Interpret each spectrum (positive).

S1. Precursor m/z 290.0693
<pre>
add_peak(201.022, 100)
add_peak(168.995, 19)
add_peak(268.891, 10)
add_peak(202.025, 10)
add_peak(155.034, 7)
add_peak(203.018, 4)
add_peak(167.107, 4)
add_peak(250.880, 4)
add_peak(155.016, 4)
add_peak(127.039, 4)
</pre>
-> Ion formula C11H16NO6S+; adduct and structure open. Class: Carboxylic acids and derivatives. Estimated probability 0.99. It comes off at 1.0 min.
Peak assignments: 201.022 C8H9O4S+ loss of C3H7NO2; 168.995 C7H5O3S+; 167.107 C10H15O2+; 155.034 C7H7O4+

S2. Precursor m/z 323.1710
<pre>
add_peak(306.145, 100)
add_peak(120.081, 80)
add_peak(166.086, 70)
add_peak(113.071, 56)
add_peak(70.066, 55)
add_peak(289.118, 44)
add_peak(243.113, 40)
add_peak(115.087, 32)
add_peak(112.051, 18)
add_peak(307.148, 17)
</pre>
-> Likely formula C15H22N4O4 ([M+H]+, ion C15H23N4O4+). Estimated probability 0.96. It comes off at 1.1 min.
Peak assignments: 306.145 C15H20N3O4+ loss of NH3; 243.113 C14H15N2O2+ loss of CH8N2O2; 166.086 C9H12NO2+; 120.081 C8H10N+; 115.087 C5H11N2O+; 113.071 C5H9N2O+; 112.051 C4H6N3O+; 70.066 C4H8N+
Candidates for C15H22N4O4 [M+H]+, with the chance of each: NC(=O)NCCCC(N)C(=O)NC(Cc1ccccc1)C(=O)O (in silico), p=0.21; something else, p=0.79

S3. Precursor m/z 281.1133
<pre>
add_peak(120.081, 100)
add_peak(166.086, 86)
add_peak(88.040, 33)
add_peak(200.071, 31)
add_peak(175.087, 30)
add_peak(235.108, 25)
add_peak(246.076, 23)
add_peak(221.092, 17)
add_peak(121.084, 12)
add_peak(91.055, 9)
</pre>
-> Level 2: Asp-Phe | C13H16N2O5 | [M+H]+ | NC(CC(=O)O)C(O)=NC(Cc1ccccc1)C(=O)O. It comes off at 1.1 min.
Peak assignments: 246.076 C13H12NO4+ loss of H2O + NH3; 235.108 C12H15N2O3+ loss of CH2O2; 221.092 C11H13N2O3+ (*C(N)C(O)=NC(Cc1ccccc1)C(=O)O); 200.071 C12H10NO2+ loss of CH7NO3; 175.087 C10H11N2O+; 166.086 C9H12NO2+; 120.081 C8H10N+ phenylalanine immonium; 91.055 C7H7+ benzyl/tropylium; 88.040 C3H6NO2+

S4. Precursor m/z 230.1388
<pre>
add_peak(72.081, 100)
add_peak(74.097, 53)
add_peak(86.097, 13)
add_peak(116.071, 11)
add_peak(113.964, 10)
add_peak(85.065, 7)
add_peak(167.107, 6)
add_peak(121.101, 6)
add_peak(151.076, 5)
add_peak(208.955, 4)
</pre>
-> Likely formula C11H19NO4 ([M+H]+, ion C11H20NO4+). Estimated probability 0.90. It comes off at 1.1 min.
Peak assignments: 167.107 C10H15O2+ loss of CH5NO2; 151.076 C9H11O2+ loss of C2H9NO2; 121.101 C9H13+; 116.071 C5H10NO2+; 86.097 C5H12N+; 85.065 C5H9O+; 74.097 C4H12N+; 72.081 C4H10N+

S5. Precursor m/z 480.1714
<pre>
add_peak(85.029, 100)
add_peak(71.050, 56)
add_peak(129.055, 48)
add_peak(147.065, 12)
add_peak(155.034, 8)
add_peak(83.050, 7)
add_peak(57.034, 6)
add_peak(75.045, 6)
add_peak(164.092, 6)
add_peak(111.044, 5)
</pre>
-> Likely formula C19H26O13 ([M+NH4]+, ion C19H30NO13+). Estimated probability 1.00. It comes off at 1.1 min.
Peak assignments: 164.092 C6H14NO4+; 155.034 C7H7O4+; 147.065 C6H11O4+; 129.055 C6H9O3+; 111.044 C6H7O2+; 85.029 C4H5O2+; 83.050 C5H7O+; 75.045 C3H7O2+; 71.050 C4H7O+; 57.034 C3H5O+

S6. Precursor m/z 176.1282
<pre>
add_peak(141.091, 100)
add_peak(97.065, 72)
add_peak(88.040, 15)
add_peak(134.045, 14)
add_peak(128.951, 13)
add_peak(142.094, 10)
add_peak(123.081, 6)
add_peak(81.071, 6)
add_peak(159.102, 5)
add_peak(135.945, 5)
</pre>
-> Likely formula C8H14O3 ([M+NH4]+, ion C8H18NO3+). Estimated probability 0.95. It comes off at 1.2 min.
Peak assignments: 159.102 C8H15O3+ loss of NH3; 141.091 C8H13O2+ loss of H2O + NH3; 123.081 C8H11O+ loss of 2 H2O + NH3; 97.065 C6H9O+ loss of C2H9NO2; 81.071 C6H9+ loss of C2H9NO3
Candidates for C8H14O3 [M+NH4]+, with the chance of each: 5-ethyl-5-[(1R)-1-hydroxyethyl]oxolan-2-one, CCC1(C(C)O)CCC(=O)O1, p=0.05; 4-ethyl-5-oxohexanoic acid, CCC(CCC(=O)O)C(C)=O, p=0.05; 6-(1-hydroxyethyl)-5-methyloxan-2-one, CC(O)C1OC(=O)CCC1C, p=0.04; something else, p=0.86

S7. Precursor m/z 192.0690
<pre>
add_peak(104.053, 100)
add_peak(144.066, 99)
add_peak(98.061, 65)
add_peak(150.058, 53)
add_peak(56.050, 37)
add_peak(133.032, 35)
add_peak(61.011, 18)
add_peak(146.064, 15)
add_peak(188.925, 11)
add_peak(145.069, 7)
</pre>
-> Putatively N-acetyl-dl-methionine (C7H13NO3S, [M+H]+): CSCCC(NC(C)=O)C(=O)O The spectrum does not separate it from CCCC(=O)NC(CS)C(=O)O. It comes off at 1.2 min.
Peak assignments: 150.058 C5H12NO2S+ loss of C2H2O; 146.064 C6H12NOS+ loss of CH2O2; 144.066 C6H10NO3+ loss of CH4S; 133.032 C5H9O2S+ loss of C2H5NO; 104.053 C4H10NS+ loss of C3H4O3; 98.061 C5H8NO+ loss of C2H6O2S; 61.011 C2H5S+; 56.050 C3H6N+

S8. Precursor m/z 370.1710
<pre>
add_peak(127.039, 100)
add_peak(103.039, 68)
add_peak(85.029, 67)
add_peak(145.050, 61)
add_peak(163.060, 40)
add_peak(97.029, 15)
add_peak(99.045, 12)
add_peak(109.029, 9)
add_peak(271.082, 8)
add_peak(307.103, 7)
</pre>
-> Likely formula C14H24O10 ([M+NH4]+, ion C14H28NO10+). Class: Saccharolipids. Estimated probability 1.00. It comes off at 1.2 min.
Peak assignments: 307.103 C12H19O9+ loss of C2H9NO; 271.082 C12H15O7+ loss of C2H13NO3; 163.060 C6H11O5+; 145.050 C6H9O4+; 127.039 C6H7O3+; 109.029 C6H5O2+; 103.039 C4H7O3+; 99.045 C5H7O2+; 97.029 C5H5O2+; 85.029 C4H5O2+
Candidates for C14H24O10 [M+NH4]+, with the chance of each: CCOC1OC(COC(=O)CC(C)(O)CC(=O)O)C(O)C(O)C1O, p=0.23; CCOC1OC(CO)C(OC(=O)CC(C)(O)CC(=O)O)C(O)C1O, p=0.07; something else, p=0.70

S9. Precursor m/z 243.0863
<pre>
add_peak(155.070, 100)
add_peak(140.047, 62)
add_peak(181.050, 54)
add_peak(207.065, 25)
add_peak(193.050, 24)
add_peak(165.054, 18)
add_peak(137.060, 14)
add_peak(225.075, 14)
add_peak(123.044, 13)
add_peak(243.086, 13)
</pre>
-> Likely formula C11H14O6 ([M+H]+, ion C11H15O6+). Class: Organooxygen compounds. Estimated probability 0.98. It comes off at 1.3 min.
Peak assignments: 243.086 C11H15O6+ precursor; 225.075 C11H13O5+ loss of H2O; 207.065 C11H11O4+ loss of 2 H2O; 193.050 C10H9O4+ loss of CH6O2; 181.050 C9H9O4+ loss of C2H6O2; 165.054 C9H9O3+ loss of C2H6O3; 155.070 C8H11O3+ loss of C3H4O3; 140.047 C7H8O3+•; 137.060 C8H9O2+; 123.044 C7H7O2+
Candidates for C11H14O6 [M+H]+, with the chance of each: 2,3-dihydroxy-1-(4-hydroxy-3,5-dimethoxyphenyl)propan-1-one, COc1cc(C(=O)C(O)CO)cc(OC)c1O, p=0.48; methyl 2-hydroxy-2-(4-hydroxy-3,5-dimethoxyphenyl)acetate, COC(=O)C(O)c1cc(OC)c(O)c(OC)c1, p=0.04; something else, p=0.48

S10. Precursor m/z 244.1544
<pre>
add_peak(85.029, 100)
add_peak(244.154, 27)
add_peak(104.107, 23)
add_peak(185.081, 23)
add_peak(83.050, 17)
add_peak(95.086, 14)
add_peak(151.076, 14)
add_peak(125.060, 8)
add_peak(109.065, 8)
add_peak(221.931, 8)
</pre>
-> [M+H]+ of CAR 5:1, C12H21NO4 (rule-based lipid annotation). Double-bond position and branching are not determined. It comes off at 1.3 min.
Peak assignments: 244.154 C12H22NO4+ precursor; 185.081 C9H13O4+ loss of C3H9N; 151.076 C9H11O2+ loss of C3H11NO2; 125.060 C7H9O2+; 109.065 C7H9O+; 104.107 C5H14NO+; 95.086 C7H11+; 85.029 C4H5O2+; 83.050 C5H7O+

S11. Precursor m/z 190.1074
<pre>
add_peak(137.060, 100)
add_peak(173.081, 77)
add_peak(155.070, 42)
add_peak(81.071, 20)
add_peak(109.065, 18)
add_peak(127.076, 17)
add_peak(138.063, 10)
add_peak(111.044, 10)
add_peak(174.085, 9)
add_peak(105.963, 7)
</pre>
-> Ion formula C8H16NO4+; adduct and structure open. Estimated probability 1.00. It comes off at 1.4 min.
Peak assignments: 173.081 C8H13O4+ loss of NH3; 155.070 C8H11O3+ loss of H2O + NH3; 137.060 C8H9O2+ loss of 2 H2O + NH3; 127.076 C7H11O2+ loss of CH5NO2; 111.044 C6H7O2+ loss of C2H9NO2; 109.065 C7H9O+ loss of CH7NO3; 81.071 C6H9+

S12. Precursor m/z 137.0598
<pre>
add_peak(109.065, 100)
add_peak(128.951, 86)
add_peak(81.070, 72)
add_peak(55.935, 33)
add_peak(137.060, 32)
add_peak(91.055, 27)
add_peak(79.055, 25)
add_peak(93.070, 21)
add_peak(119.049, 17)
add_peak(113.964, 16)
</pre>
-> Ion formula C8H9O2+; adduct and structure open. Estimated probability 1.00. It comes off at 1.4 min.
Peak assignments: 137.060 C8H9O2+ precursor; 119.049 C8H7O+ loss of H2O; 109.065 C7H9O+ loss of CO; 93.070 C7H9+ loss of CO2; 91.055 C7H7+ loss of CH2O2; 81.070 C6H9+ loss of C2O2; 79.055 C6H7+ loss of C2H2O2

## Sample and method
Organism: Homo sapiens
Instrument: Q Exactive
Study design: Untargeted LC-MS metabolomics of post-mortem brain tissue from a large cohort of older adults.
Material: brain tissue
Title: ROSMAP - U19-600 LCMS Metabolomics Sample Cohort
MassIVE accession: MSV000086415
